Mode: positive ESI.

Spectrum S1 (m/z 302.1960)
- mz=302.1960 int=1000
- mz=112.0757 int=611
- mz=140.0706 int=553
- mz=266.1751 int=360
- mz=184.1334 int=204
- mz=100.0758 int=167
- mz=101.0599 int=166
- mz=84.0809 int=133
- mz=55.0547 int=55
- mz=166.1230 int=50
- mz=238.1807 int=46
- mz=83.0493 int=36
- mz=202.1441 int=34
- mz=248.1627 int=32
C15H28NO5+; most likely C15H27NO5 as [M+H]+. No structure assigned. Estimated probability 0.93. Retention time: 157 s.
Fragment ions: 55.0547 C4H7+; 83.0493 C5H7O+; 84.0809 C5H10N+; 100.0758 C5H10NO+; 101.0599 C5H9O2+; 112.0757 C6H10NO+; 140.0706 C7H10NO2+; 166.1230 C10H16NO+; 184.1334 C10H18NO2+; 202.1441 C10H20NO3+; 238.1807 C14H24NO2+; 266.1751 C15H24NO3+; 302.1960 C15H28NO5+ precursor

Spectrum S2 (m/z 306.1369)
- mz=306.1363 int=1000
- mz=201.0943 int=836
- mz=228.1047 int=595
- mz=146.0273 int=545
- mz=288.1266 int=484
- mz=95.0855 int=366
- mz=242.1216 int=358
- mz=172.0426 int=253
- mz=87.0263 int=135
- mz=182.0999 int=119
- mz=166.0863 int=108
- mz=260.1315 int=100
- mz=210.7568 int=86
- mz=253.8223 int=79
C13H24NO5S+; most likely C13H23NO5S as [M+H]+. No structure assigned. Class: Carboxylic acids and derivatives. Estimated probability 0.99. Retention time: 188 s.
Fragment ions: 87.0263 C4H7S+; 95.0855 C7H11+; 146.0273 C5H8NO2S+; 166.0863 C9H12NO2+; 172.0426 C7H10NO2S+; 182.0999 C10H16NS+; 201.0943 C10H17O2S+; 228.1047 C11H18NO2S+; 242.1216 C12H20NO2S+; 260.1315 C12H22NO3S+; 288.1266 C13H22NO4S+; 306.1363 C13H24NO5S+ precursor

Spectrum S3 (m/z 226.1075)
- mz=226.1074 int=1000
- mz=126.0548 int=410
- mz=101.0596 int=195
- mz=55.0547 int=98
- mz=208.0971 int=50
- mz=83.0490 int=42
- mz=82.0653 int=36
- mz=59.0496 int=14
Tentative composition C11H16NO4+. Estimated probability 0.63. Retention time: 46 s.
Fragment ions: 55.0547 C4H7+; 82.0653 C5H8N+; 83.0490 C5H7O+; 101.0596 C5H9O2+; 126.0548 C6H8NO2+; 208.0971 C11H14NO3+; 226.1074 C11H16NO4+ precursor
Structure candidates for C11H15NO4 [M+H]+, most likely first: 5-(3-hydroxy-2-methyl-4-oxo-1-pyridinyl)pentanoic acid, Cc1c(O)c(=O)ccn1CCCCC(=O)O (0.35); something else (0.65)

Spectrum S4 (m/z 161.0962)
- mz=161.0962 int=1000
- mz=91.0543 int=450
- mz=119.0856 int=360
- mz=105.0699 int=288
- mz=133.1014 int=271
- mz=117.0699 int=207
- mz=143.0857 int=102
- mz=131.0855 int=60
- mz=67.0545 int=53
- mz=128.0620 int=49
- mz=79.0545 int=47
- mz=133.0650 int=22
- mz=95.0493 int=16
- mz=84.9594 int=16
Composition C11H13O+; not identified further. Estimated probability 1.00. Retention time: 164 s.
Fragment ions: 67.0545 C5H7+; 79.0545 C6H7+; 91.0543 C7H7+; 105.0699 C8H9+; 117.0699 C9H9+; 119.0856 C9H11+; 128.0620 C10H8+•; 131.0855 C10H11+; 133.0650 C9H9O+; 133.1014 C10H13+; 143.0857 C11H11+; 161.0962 C11H13O+ precursor

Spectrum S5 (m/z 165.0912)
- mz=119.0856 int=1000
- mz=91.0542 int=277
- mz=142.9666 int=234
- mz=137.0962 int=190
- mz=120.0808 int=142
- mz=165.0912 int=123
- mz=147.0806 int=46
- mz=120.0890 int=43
Precursor ion composition C10H13O2+; no structure assigned. Retention time: 164 s.
Fragment ions: 91.0542 C7H7+; 119.0856 C9H11+; 137.0962 C9H13O+; 147.0806 C10H11O+; 165.0912 C10H13O2+ precursor

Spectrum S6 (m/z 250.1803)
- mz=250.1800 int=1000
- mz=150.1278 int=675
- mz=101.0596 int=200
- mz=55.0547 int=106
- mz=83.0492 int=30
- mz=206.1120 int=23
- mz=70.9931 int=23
Composition C15H24NO2+; not identified further. Estimated probability 1.00. Retention time: 172 s.
Fragment ions: 55.0547 C4H7+; 83.0492 C5H7O+; 101.0596 C5H9O2+; 150.1278 C10H16N+; 250.1800 C15H24NO2+ precursor

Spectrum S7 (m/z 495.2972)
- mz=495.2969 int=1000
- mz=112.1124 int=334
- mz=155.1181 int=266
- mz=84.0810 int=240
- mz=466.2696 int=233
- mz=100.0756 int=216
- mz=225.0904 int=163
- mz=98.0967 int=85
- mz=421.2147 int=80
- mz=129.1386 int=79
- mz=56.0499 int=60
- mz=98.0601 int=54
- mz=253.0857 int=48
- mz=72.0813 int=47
C28H39N4O4+; most likely C28H38N4O4 as [M+H]+. No structure assigned. Class: Macrolactams. Estimated probability 0.93. Retention time: 147 s.
Fragment ions: 56.0499 C3H6N+; 72.0813 C4H10N+; 84.0810 C5H10N+; 98.0601 C5H8NO+; 98.0967 C6H12N+; 100.0756 C5H10NO+; 112.1124 C7H14N+; 129.1386 C7H17N2+; 155.1181 C8H15N2O+; 225.0904 C15H13O2+; 253.0857 C16H13O3+; 466.2696 C27H36N3O4+; 495.2969 C28H39N4O4+ precursor
Structure candidates for C28H38N4O4 [M+H]+, most likely first: O=C1CC2NCCCNCCCCN(CCCN1)C(=O)CCc1ccc(O)c(c1)Oc1ccc2cc1 (in silico) (0.17); O=C1CC2NCCCNCCCCN(CCCN1)C(=O)C(Cc1ccc(O)cc1)c1cc2ccc1O (in silico) (0.03); something else (0.80)

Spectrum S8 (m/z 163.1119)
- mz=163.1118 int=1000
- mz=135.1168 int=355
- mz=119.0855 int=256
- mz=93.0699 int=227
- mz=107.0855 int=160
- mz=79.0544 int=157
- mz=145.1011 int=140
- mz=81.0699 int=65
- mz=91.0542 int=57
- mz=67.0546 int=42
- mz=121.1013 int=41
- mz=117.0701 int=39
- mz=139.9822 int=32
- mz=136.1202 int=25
Composition C11H15O+; not identified further. Estimated probability 1.00. Retention time: 160 s.
Fragment ions: 67.0546 C5H7+; 79.0544 C6H7+; 81.0699 C6H9+; 91.0542 C7H7+; 93.0699 C7H9+; 107.0855 C8H11+; 117.0701 C9H9+; 119.0855 C9H11+; 121.1013 C9H13+; 135.1168 C10H15+; 145.1011 C11H13+; 163.1118 C11H15O+ precursor

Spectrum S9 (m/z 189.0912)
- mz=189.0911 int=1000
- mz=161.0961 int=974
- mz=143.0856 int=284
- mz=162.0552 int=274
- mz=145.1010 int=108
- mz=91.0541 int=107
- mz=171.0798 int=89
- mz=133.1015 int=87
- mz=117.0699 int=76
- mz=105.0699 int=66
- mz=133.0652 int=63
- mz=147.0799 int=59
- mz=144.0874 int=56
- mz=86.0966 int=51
Composition C12H13O2+; not identified further. Estimated probability 1.00. Retention time: 165 s.
Fragment ions: 91.0541 C7H7+; 105.0699 C8H9+; 117.0699 C9H9+; 133.0652 C9H9O+; 133.1015 C10H13+; 143.0856 C11H11+; 145.1010 C11H13+; 147.0799 C10H11O+; 161.0961 C11H13O+; 171.0798 C12H11O+; 189.0911 C12H13O2+ precursor

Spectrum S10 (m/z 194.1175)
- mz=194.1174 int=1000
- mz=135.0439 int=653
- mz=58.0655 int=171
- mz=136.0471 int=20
Composition C11H16NO2+; not identified further. Estimated probability 0.99. Retention time: 61 s.
Fragment ions: 58.0655 C3H8N+; 135.0439 C8H7O2+; 194.1174 C11H16NO2+ precursor
Structure candidates for C11H16NO2 [M]+, most likely first: (4-carboxyphenyl)methyl-trimethylazanium, C[N+](C)(C)Cc1ccc(C(=O)O)cc1 (0.15); C[N+](C)(C)CC(=O)c1ccc(O)cc1 (in silico) (0.07); something else (0.78)

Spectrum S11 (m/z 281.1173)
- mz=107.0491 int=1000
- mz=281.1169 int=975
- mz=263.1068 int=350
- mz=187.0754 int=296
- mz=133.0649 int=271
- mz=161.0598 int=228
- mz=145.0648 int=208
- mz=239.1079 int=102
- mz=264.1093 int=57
Composition C18H17O3+; not identified further. Estimated probability 1.00. Retention time: 195 s.
Fragment ions: 107.0491 C7H7O+; 133.0649 C9H9O+; 145.0648 C10H9O+; 161.0598 C10H9O2+; 187.0754 C12H11O2+; 263.1068 C18H15O2+; 281.1169 C18H17O3+ precursor

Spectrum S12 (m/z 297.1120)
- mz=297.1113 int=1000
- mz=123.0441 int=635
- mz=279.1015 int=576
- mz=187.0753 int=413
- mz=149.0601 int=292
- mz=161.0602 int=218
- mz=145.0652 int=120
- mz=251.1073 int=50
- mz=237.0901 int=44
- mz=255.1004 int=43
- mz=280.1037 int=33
Composition C18H17O4+; not identified further. Estimated probability 1.00. Retention time: 161 s.
Fragment ions: 123.0441 C7H7O2+; 145.0652 C10H9O+; 149.0601 C9H9O2+; 161.0602 C10H9O2+; 187.0753 C12H11O2+; 237.0901 C16H13O2+; 251.1073 C17H15O2+; 255.1004 C16H15O3+; 279.1015 C18H15O3+; 297.1113 C18H17O4+ precursor

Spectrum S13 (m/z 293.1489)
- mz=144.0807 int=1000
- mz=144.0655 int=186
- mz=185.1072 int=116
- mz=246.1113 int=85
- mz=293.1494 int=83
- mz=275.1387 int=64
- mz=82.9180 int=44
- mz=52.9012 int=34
C15H21N2O4+; most likely C15H20N2O4 as [M+H]+. No structure assigned. Estimated probability 0.70. Retention time: 100 s.
Fragment ions: 144.0655 C6H10NO3+; 144.0807 C10H10N+; 185.1072 C12H13N2+; 246.1113 C14H16NO3+; 275.1387 C15H19N2O3+; 293.1494 C15H21N2O4+ precursor

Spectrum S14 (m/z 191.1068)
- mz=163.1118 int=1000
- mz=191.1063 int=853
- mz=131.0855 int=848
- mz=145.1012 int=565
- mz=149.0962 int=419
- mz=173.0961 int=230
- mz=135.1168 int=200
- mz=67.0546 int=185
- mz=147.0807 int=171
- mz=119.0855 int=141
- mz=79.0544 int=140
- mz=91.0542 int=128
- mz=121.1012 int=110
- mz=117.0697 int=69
Composition C12H15O2+; not identified further. Estimated probability 1.00. Retention time: 160 s.
Fragment ions: 67.0546 C5H7+; 79.0544 C6H7+; 91.0542 C7H7+; 117.0697 C9H9+; 119.0855 C9H11+; 121.1012 C9H13+; 131.0855 C10H11+; 135.1168 C10H15+; 145.1012 C11H13+; 147.0807 C10H11O+; 149.0962 C10H13O+; 163.1118 C11H15O+; 173.0961 C12H13O+; 191.1063 C12H15O2+ precursor

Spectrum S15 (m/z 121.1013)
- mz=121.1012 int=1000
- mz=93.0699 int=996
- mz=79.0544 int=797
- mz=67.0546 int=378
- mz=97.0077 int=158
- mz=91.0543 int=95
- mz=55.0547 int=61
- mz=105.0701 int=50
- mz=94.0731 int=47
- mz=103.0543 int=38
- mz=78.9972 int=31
Composition C9H13+; not identified further. Estimated probability 1.00. Retention time: 159 s.
Fragment ions: 55.0547 C4H7+; 67.0546 C5H7+; 79.0544 C6H7+; 91.0543 C7H7+; 93.0699 C7H9+; 105.0701 C8H9+; 121.1012 C9H13+ precursor

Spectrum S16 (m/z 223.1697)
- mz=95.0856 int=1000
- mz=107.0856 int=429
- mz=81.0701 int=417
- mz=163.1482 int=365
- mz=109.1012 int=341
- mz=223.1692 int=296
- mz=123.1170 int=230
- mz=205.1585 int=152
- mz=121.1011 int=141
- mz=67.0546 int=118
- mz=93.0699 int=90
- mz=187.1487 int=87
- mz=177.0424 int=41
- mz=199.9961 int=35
Composition C14H23O2+; not identified further. Estimated probability 1.00. Retention time: 155 s.
Fragment ions: 67.0546 C5H7+; 81.0701 C6H9+; 93.0699 C7H9+; 95.0856 C7H11+; 107.0856 C8H11+; 109.1012 C8H13+; 121.1011 C9H13+; 123.1170 C9H15+; 163.1482 C12H19+; 187.1487 C14H19+; 205.1585 C14H21O+; 223.1692 C14H23O2+ precursor

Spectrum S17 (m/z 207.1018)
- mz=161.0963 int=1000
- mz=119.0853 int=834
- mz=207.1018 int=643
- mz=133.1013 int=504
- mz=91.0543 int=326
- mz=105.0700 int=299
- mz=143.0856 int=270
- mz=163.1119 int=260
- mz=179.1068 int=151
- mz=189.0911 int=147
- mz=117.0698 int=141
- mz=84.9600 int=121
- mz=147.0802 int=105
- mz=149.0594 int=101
Composition C12H15O3+; not identified further. Estimated probability 1.00. Retention time: 164 s.
Fragment ions: 91.0543 C7H7+; 105.0700 C8H9+; 117.0698 C9H9+; 119.0853 C9H11+; 133.1013 C10H13+; 143.0856 C11H11+; 147.0802 C10H11O+; 149.0594 C9H9O2+; 161.0963 C11H13O+; 163.1119 C11H15O+; 179.1068 C11H15O2+; 189.0911 C12H13O2+; 207.1018 C12H15O3+ precursor

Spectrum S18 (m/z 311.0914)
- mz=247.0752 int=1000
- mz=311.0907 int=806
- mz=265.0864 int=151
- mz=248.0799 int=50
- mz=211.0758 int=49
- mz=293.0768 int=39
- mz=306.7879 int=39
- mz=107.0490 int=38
C18H15O5+; most likely C18H14O5 as [M+H]+. No structure assigned. Estimated probability 0.96. Retention time: 192 s.
Fragment ions: 211.0758 C14H11O2+; 247.0752 C17H11O2+; 265.0864 C17H13O3+; 311.0907 C18H15O5+ precursor

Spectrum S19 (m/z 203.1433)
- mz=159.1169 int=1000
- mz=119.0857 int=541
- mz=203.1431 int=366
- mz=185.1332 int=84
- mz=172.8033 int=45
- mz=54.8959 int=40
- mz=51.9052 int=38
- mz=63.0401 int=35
Composition C14H19O+; not identified further. Estimated probability 0.99. Retention time: 178 s.
Fragment ions: 119.0857 C9H11+; 159.1169 C12H15+; 185.1332 C14H17+; 203.1431 C14H19O+ precursor

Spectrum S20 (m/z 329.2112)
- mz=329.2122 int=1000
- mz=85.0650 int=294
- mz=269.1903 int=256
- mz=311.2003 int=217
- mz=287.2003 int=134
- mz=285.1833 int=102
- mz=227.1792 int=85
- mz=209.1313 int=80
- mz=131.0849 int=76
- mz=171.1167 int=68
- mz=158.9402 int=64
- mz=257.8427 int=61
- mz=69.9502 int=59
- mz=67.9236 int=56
Composition C21H29O3+; not identified further. Estimated probability 1.00. Retention time: 160 s.
Fragment ions: 85.0650 C5H9O+; 131.0849 C10H11+; 171.1167 C13H15+; 227.1792 C17H23+; 269.1903 C19H25O+; 287.2003 C19H27O2+; 311.2003 C21H27O2+; 329.2122 C21H29O3+ precursor
Structure candidates for C21H28O3 [M+H]+, most likely first: CC(=O)C1CCC2C3CCC45OC4C(=O)CCC5(C)C3=CCC12C (0.07); 11-Ketoprogesterone, CC(=O)C1CCC2C3CCC4=CC(=O)CCC4(C)C3C(=O)CC12C (0.07); CC(=O)OC1=CC2=CCC3C4CCC(=O)C4(C)CCC3C2(C)CC1 (0.03); something else (0.83)

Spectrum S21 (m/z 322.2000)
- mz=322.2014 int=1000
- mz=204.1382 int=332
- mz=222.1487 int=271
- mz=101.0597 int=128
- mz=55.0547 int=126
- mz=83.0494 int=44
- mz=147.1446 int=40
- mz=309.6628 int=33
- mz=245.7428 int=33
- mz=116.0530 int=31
Composition C18H28NO4+; not identified further. Estimated probability 1.00. Retention time: 169 s.
Fragment ions: 55.0547 C4H7+; 83.0494 C5H7O+; 101.0597 C5H9O2+; 204.1382 C13H18NO+; 222.1487 C13H20NO2+; 322.2014 C18H28NO4+ precursor

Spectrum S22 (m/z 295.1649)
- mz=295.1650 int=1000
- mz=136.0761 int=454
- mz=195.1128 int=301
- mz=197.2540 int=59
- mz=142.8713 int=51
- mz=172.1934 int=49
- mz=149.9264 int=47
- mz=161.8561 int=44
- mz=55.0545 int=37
Composition C15H23N2O4+; not identified further. Estimated probability 0.99. Retention time: 116 s.
Fragment ions: 55.0545 C4H7+; 136.0761 C8H10NO+; 195.1128 C10H15N2O2+; 295.1650 C15H23N2O4+ precursor

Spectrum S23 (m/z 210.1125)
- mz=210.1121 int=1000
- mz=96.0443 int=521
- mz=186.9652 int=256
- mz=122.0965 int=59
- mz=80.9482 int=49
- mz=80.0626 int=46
C11H16NO3+; most likely C11H15NO3 as [M+H]+. No structure assigned. Estimated probability 0.90. Retention time: 83 s.
Fragment ions: 96.0443 C5H6NO+; 122.0965 C8H12N+; 210.1121 C11H16NO3+ precursor

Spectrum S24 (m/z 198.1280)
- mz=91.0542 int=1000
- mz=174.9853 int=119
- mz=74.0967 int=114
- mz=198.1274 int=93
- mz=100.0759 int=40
Composition C14H16N+; not identified further. Estimated probability 1.00. Retention time: 168 s.
Fragment ions: 91.0542 C7H7+; 198.1274 C14H16N+ precursor

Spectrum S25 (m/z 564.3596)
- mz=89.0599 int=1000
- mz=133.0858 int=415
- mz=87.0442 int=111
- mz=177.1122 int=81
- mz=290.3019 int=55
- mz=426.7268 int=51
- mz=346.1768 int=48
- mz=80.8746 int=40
[M+NH4]+ of C24H50O13: dodecaethylene glycol, OCCOCCOCCOCCOCCOCCOCCOCCOCCOCCOCCOCCO. Estimated probability 0.96. Retention time: 178 s.
Fragment ions: 87.0442 C4H7O2+; 89.0599 C4H9O2+ from *CCOCCO; 133.0858 C6H13O3+ from *CCOCCOCCO; 177.1122 C8H17O4+ from *CCOCCOCCOCCO
Structure candidates for C24H50O13 [M+NH4]+, most likely first: dodecaethylene glycol, OCCOCCOCCOCCOCCOCCOCCOCCOCCOCCOCCOCCO (0.96); something else (0.04)

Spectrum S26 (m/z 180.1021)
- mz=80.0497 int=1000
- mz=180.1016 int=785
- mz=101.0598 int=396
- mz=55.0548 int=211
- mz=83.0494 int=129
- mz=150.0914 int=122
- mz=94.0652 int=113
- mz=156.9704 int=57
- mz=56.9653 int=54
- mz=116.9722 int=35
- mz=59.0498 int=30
Composition C10H14NO2+; not identified further. Estimated probability 1.00. Retention time: 141 s.
Fragment ions: 55.0548 C4H7+; 80.0497 C5H6N+; 83.0494 C5H7O+; 94.0652 C6H8N+; 101.0598 C5H9O2+; 150.0914 C9H12NO+; 180.1016 C10H14NO2+ precursor
Structure candidates for C10H14NO2 [M]+, most likely first: carboxybutylpyridinium, O=C(O)CCCC[n+]1ccccc1 (0.29); something else (0.71)

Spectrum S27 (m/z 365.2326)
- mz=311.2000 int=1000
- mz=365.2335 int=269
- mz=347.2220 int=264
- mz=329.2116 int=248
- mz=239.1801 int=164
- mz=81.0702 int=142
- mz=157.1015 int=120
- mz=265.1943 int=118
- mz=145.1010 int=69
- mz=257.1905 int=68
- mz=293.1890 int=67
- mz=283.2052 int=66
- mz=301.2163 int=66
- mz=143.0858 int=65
C21H33O5+; most likely C21H32O5 as [M+H]+. No structure assigned. Estimated probability 0.84. Retention time: 182 s.
Fragment ions: 81.0702 C6H9+; 143.0858 C11H11+; 145.1010 C11H13+; 157.1015 C12H13+; 239.1801 C18H23+; 257.1905 C18H25O+; 265.1943 C20H25+; 283.2052 C20H27O+; 293.1890 C21H25O+; 301.2163 C20H29O2+; 311.2000 C21H27O2+; 329.2116 C21H29O3+; 347.2220 C21H31O4+; 365.2335 C21H33O5+ precursor
Structure candidates for C21H32O5 [M+H]+, most likely first: 3a,11b,21-Trihydroxy-20-oxo-5b-pregnan-18-al, CC12CCC(O)CC1CCC1C2C(O)CC2(C=O)C(C(=O)CO)CCC12 (0.27); Tetrahydrocortisone, CC12CCC(O)CC1CCC1C2C(=O)CC2(C)C1CCC2(O)C(=O)CO (0.16); Tetrahydroaldosterone, CC12CCC(O)CC1CCC1C2C2CC3(C(O)O2)C(C(=O)CO)CCC13 (0.05); something else (0.52)

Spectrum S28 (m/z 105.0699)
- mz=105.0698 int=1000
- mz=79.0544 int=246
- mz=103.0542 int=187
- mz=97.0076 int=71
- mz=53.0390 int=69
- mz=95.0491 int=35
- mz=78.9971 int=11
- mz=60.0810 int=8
Composition C8H9+; not identified further. Estimated probability 1.00. Retention time: 39 s.
Fragment ions: 53.0390 C4H5+; 79.0544 C6H7+; 105.0698 C8H9+ precursor

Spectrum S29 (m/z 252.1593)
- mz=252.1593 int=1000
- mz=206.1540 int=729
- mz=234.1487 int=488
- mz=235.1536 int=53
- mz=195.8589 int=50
C14H22NO3+; most likely C14H21NO3 as [M+H]+. No structure assigned. Estimated probability 0.93. Retention time: 182 s.
Fragment ions: 206.1540 C13H20NO+; 234.1487 C14H20NO2+; 252.1593 C14H22NO3+ precursor
Structure candidates for C14H21NO3 [M+H]+, most likely first: CC(C)CC(NCCc1ccc(O)cc1)C(=O)O (0.10); 8-(5-hydroxy-6-methyl-2-pyridinyl)octanoic acid, Cc1nc(CCCCCCCC(=O)O)ccc1O (0.06); 2-[(2-hydroxy-2-phenylethyl)amino]-4-methylpentanoic acid, CC(C)CC(NCC(O)c1ccccc1)C(=O)O (0.05); something else (0.79)

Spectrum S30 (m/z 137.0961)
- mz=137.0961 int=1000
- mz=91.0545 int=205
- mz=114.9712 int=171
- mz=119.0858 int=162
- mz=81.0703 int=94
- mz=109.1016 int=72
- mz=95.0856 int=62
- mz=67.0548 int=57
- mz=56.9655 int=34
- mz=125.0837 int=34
Composition C9H13O+; not identified further. Estimated probability 1.00. Retention time: 166 s.
Fragment ions: 67.0548 C5H7+; 81.0703 C6H9+; 91.0545 C7H7+; 95.0856 C7H11+; 109.1016 C8H13+; 119.0858 C9H11+; 137.0961 C9H13O+ precursor

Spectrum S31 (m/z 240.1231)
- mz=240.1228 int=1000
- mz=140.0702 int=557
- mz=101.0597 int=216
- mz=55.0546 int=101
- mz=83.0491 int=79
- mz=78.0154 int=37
Composition C12H18NO4+; not identified further. Estimated probability 0.99. Retention time: 63 s.
Fragment ions: 55.0546 C4H7+; 83.0491 C5H7O+; 101.0597 C5H9O2+; 140.0702 C7H10NO2+; 240.1228 C12H18NO4+ precursor
Structure candidates for C12H17NO4 [M+H]+, most likely first: CCc1c(O)c(=O)ccn1CCCCC(=O)O (in silico) (0.17); something else (0.83)

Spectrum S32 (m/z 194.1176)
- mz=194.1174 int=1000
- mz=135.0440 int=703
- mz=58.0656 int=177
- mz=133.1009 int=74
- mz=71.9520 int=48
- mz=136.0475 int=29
Composition C11H16NO2+; not identified further. Estimated probability 1.00. Retention time: 144 s.
Fragment ions: 58.0656 C3H8N+; 133.1009 C10H13+; 135.0440 C8H7O2+; 194.1174 C11H16NO2+ precursor
Structure candidates for C11H16NO2 [M]+, most likely first: (4-carboxyphenyl)methyl-trimethylazanium, C[N+](C)(C)Cc1ccc(C(=O)O)cc1 (0.30); something else (0.70)

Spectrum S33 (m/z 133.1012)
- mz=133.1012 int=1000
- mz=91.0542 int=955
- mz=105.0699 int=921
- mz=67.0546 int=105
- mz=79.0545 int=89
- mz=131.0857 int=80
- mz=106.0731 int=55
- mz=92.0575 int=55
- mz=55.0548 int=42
Composition C10H13+; not identified further. Estimated probability 1.00. Retention time: 164 s.
Fragment ions: 55.0548 C4H7+; 67.0546 C5H7+; 79.0545 C6H7+; 91.0542 C7H7+; 105.0699 C8H9+; 133.1012 C10H13+ precursor

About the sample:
Organism: Rattus norvegicus
Acquired on: Q Exactive
Material: cecum
Extract: 50% MeOH
Method: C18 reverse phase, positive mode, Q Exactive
Setting: site MI
Project: CMI - SEED - Cecum Metabolomics
